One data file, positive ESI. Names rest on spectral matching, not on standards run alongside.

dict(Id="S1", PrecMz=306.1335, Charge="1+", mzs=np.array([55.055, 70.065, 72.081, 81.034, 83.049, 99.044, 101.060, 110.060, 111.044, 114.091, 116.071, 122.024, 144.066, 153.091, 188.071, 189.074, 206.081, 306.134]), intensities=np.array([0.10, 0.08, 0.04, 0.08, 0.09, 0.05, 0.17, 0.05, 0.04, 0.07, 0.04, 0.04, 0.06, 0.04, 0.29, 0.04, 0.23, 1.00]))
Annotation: Tentative composition C16H20NO5+. RT = 1.5 min.
Peak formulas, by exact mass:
55.055 = C4H7+
70.065 = C4H8N+
72.081 = C4H10N+
81.034 = C5H5O+
83.049 = C5H7O+
99.044 = C5H7O2+
101.060 = C5H9O2+
110.060 = C6H8NO+
111.044 = C6H7O2+
114.091 = C6H12NO+
116.071 = C5H10NO2+
122.024 = C6H4NO2+
144.066 = C6H10NO3+
153.091 = C9H13O2+
188.071 = C11H10NO2+
206.081 = C11H12NO3+
306.134 = C16H20NO5+ precursor

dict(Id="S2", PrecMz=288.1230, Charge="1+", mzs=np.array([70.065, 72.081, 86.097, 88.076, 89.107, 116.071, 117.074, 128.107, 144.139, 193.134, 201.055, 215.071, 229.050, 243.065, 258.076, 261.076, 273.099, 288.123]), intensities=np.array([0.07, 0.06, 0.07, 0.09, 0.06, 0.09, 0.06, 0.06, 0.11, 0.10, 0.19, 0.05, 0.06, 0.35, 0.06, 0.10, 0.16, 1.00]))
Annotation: The ion is C16H18NO4+. RT = 1.7 min.
Peak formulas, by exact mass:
70.065 = C4H8N+
72.081 = C4H10N+
86.097 = C5H12N+
88.076 = C4H10NO+
116.071 = C5H10NO2+
201.055 = C12H9O3+
215.071 = C13H11O3+
229.050 = C13H9O4+
243.065 = C14H11O4+
258.076 = C14H12NO4+
273.099 = C15H15NO4+•
288.123 = C16H18NO4+ precursor

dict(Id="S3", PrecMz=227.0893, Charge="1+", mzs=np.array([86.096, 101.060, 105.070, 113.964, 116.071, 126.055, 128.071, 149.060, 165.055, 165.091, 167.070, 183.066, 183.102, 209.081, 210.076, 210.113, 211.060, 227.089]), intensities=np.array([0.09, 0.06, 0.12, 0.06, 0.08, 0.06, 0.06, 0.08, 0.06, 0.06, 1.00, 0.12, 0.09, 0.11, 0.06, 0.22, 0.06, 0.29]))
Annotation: Ion C9H16NaO5+, likely [M+Na]+ of C9H16O5; structure open. Another ion of the same compound would help confirm this. RT = 1.7 min.
Peak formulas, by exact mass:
101.060 = C5H9O2+
105.070 = C8H9+
149.060 = C9H9O2+
167.070 = C9H11O3+
227.089 = C9H16NaO5+ precursor

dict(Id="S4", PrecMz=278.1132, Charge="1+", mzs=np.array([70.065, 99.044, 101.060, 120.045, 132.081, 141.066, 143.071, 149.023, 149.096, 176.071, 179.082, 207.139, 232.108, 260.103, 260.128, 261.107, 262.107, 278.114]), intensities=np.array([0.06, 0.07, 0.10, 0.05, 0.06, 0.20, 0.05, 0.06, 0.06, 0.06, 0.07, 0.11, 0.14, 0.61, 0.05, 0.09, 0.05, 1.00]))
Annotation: The ion is C13H16N3O4+. RT = 1.8 min.
Peak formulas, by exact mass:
70.065 = C4H8N+
99.044 = C5H7O2+
101.060 = C5H9O2+
120.045 = C7H6NO+
132.081 = C9H10N+
141.066 = C6H9N2O2+
149.023 = C8H5O3+
149.096 = C10H13O+
176.071 = C10H10NO2+
179.082 = C9H11N2O2+
232.108 = C12H14N3O2+
260.103 = C13H14N3O3+
278.114 = C13H16N3O4+ precursor

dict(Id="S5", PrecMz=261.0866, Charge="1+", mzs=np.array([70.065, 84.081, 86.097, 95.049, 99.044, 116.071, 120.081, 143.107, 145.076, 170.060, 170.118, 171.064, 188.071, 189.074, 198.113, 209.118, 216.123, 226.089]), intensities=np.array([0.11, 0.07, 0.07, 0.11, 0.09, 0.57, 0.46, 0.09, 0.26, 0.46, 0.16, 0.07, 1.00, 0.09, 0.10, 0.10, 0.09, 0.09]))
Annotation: Ion C13H13N2O4+, likely [M+H]+ of C13H12N2O4; structure open. RT = 1.9 min.
Peak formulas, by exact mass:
70.065 = C4H8N+
95.049 = C6H7O+
99.044 = C5H7O2+
120.081 = C8H10N+
145.076 = C9H9N2+
170.060 = C11H8NO+
188.071 = C11H10NO2+
Ranked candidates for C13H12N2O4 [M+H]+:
O=C(O)C1Cc2c([nH]c3ccccc23)C(C(=O)O)N1: 0.49
something else: 0.51

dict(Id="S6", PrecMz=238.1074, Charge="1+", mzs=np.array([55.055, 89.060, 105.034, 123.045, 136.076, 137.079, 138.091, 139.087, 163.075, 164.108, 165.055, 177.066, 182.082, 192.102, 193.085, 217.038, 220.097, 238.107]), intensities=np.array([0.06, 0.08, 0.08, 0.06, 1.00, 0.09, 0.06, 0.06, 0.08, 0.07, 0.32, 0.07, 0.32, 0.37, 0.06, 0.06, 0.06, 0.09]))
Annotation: [M+H]+ of C12H15NO4; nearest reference CCC(=O)NC(Cc1ccc(O)cc1)C(=O)O, or a close isomer. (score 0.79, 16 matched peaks). RT = 2.1 min.
Peak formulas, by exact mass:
89.060 = C4H9O2+
123.045 = C7H7O2+
136.076 = C8H10NO+
165.055 = C9H9O3+
182.082 = C9H12NO3+
192.102 = C11H14NO2+
220.097 = C12H14NO3+
238.107 = C12H16NO4+ precursor

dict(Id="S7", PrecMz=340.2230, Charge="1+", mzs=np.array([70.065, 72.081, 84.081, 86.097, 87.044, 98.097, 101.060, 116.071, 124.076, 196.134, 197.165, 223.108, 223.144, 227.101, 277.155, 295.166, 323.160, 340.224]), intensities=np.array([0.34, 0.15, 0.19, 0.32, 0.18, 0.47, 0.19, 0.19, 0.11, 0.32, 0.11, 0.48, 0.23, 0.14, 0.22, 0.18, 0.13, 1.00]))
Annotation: The ion is C17H30N3O4+. RT = 2.1 min.
Peak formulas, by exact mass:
70.065 = C4H8N+
72.081 = C4H10N+
84.081 = C5H10N+
86.097 = C5H12N+
87.044 = C4H7O2+
98.097 = C6H12N+
101.060 = C5H9O2+
116.071 = C5H10NO2+
124.076 = C7H10NO+
196.134 = C11H18NO2+
197.165 = C11H21N2O+
223.108 = C11H15N2O3+
223.144 = C12H19N2O2+
277.155 = C15H21N2O3+
295.166 = C15H23N2O4+
340.224 = C17H30N3O4+ precursor
Ranked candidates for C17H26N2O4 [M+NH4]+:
O=C(O)C1CCCN1C(=O)CNC12CC3CC(CC(O)(C3)C1)C2: 0.28
something else: 0.72

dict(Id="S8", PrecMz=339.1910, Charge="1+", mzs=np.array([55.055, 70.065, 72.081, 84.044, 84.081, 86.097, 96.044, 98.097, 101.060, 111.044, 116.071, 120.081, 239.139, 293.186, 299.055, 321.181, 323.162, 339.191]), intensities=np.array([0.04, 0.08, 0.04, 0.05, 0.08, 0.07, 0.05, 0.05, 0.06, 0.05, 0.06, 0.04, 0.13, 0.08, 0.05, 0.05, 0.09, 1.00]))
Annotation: Tentative composition C17H27N2O5+. RT = 2.2 min.
Peak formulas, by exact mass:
55.055 = C4H7+
70.065 = C4H8N+
72.081 = C4H10N+
84.044 = C4H6NO+
84.081 = C5H10N+
86.097 = C5H12N+
96.044 = C5H6NO+
98.097 = C6H12N+
101.060 = C5H9O2+
111.044 = C6H7O2+
116.071 = C5H10NO2+
120.081 = C8H10N+
239.139 = C12H19N2O3+
293.186 = C16H25N2O3+
321.181 = C17H25N2O4+
323.162 = C16H23N2O5+
339.191 = C17H27N2O5+ precursor

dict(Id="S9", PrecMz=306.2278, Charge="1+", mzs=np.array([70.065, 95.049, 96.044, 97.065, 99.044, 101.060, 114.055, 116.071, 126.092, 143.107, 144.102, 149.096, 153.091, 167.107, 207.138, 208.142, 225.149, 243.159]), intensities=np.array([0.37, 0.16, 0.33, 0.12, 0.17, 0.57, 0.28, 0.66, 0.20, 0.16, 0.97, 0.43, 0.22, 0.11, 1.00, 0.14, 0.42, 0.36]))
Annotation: The ion is C15H32NO5+. Another ion of the same compound would help confirm this. RT = 2.4 min.
Peak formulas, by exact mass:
70.065 = C4H8N+
95.049 = C6H7O+
96.044 = C5H6NO+
97.065 = C6H9O+
99.044 = C5H7O2+
101.060 = C5H9O2+
114.055 = C5H8NO2+
116.071 = C5H10NO2+
126.092 = C7H12NO+
143.107 = C8H15O2+
144.102 = C7H14NO2+
149.096 = C10H13O+
153.091 = C9H13O2+
167.107 = C10H15O2+
207.138 = C13H19O2+
225.149 = C13H21O3+
243.159 = C13H23O4+

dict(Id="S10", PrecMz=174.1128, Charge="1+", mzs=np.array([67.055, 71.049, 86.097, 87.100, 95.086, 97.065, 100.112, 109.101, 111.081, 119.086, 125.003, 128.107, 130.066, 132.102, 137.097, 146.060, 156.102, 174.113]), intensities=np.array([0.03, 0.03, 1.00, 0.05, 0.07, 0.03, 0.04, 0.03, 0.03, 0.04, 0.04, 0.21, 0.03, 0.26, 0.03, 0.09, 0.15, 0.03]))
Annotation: C8H15NO3, [M+H]+: N-acetyl-l-leucine or an isomer (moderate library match). CC(=O)NC(CC(C)C)C(=O)O. (Organic acids and derivatives / Carboxylic acids and derivatives). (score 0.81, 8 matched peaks). RT = 2.5 min.
Peak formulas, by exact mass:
86.097 = C5H12N+
128.107 = C7H14NO+
132.102 = C6H14NO2+
156.102 = C8H14NO2+
174.113 = C8H16NO3+ precursor

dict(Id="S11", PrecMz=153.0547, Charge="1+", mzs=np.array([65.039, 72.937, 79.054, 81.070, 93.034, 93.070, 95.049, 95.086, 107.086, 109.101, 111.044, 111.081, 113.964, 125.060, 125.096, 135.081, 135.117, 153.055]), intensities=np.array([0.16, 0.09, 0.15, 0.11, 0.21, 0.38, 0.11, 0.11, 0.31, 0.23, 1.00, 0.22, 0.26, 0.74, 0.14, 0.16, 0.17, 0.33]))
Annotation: The ion is C8H9O3+. RT = 2.5 min.
Peak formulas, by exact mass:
65.039 = C5H5+
79.054 = C6H7+
81.070 = C6H9+
93.034 = C6H5O+
95.049 = C6H7O+
111.044 = C6H7O2+
125.060 = C7H9O2+
153.055 = C8H9O3+ precursor

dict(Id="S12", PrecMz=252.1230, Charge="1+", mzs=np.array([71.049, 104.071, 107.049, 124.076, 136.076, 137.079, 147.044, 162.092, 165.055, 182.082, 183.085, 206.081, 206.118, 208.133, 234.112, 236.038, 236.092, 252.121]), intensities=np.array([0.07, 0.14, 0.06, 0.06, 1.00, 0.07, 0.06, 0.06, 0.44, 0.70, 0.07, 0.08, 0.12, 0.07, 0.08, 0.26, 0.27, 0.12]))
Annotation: C13H17NO4, [M+H]+: Tyr-C4:0 or an isomer (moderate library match). CCCC(=O)NC(Cc1ccc(O)cc1)C(=O)O. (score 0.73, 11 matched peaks). RT = 2.6 min.
Peak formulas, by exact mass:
71.049 = C4H7O+
136.076 = C8H10NO+
147.044 = C9H7O2+
165.055 = C9H9O3+
182.082 = C9H12NO3+
206.118 = C12H16NO2+
252.121 = C13H18NO4+ precursor
